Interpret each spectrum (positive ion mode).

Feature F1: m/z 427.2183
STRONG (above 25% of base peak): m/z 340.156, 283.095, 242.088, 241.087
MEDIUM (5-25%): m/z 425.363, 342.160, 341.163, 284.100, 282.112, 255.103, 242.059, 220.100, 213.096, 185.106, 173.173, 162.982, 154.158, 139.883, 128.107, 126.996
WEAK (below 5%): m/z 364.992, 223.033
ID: Likely formula C24H30N2O5 ([M+H]+, ion C24H31N2O5+). tR 228 s.
Possible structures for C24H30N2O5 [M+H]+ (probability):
  Cc1oc2cc3oc(=O)c(CCC(=O)NCCCN4CCOCC4)c(C)c3cc2c1C: 0.12
  Cc1coc2c(C)c3oc(=O)c(CCC(=O)NCCCN4CCOCC4)c(C)c3cc12: 0.08
  other: 0.80

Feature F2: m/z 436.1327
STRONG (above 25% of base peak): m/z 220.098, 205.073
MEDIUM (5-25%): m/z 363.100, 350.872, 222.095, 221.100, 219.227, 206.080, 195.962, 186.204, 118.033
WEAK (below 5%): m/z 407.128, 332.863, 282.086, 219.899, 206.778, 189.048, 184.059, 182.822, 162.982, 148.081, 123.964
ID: Tentative: Noscapine (C22H23NO7, [M+Na]+), COc1ccc2c(c1OC)C(=O)OC2C1c2c(cc3c(c2OC)OCO3)CCN1C, or a close isomer. tR 228 s.

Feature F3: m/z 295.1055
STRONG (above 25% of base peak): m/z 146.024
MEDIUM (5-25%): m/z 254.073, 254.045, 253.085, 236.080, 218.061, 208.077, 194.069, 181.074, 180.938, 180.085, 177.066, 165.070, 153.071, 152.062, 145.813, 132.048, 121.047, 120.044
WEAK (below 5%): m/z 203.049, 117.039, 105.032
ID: Losses: C3H5NO2 (a serine residue) to 208.077. Characteristic ions: 105.032 benzoyl. Level 3: C17H14N2O3 | [M+H]+ | cyclopenin or isomer | CN1C(=O)c2ccccc2NC(=O)C12OC2c1ccccc1. tR 247 s.

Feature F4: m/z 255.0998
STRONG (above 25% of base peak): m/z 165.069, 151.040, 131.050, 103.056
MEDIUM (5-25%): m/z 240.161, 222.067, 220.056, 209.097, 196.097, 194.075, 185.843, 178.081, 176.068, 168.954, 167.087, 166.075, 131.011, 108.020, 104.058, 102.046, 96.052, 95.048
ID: Fragment formulas: 209.097 C15H13O+, 165.069 C13H9+, 151.040 C8H7O3+, 131.050 C9H7O+, 103.056 C8H7+, 95.048 C6H7O+. Level 3: C16H14O3 | [M+H]+ | 2'-Hydroxy-4'-methoxychalcone or isomer | COc1ccc(C(=O)C=Cc2ccccc2)c(O)c1. tR 365 s.

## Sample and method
Mass spectrometer: maXis
Material: natural product library compound MLS000876987
Method: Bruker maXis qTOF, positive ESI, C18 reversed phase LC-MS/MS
Run type: standard
Data set: NIH Natural Products Library
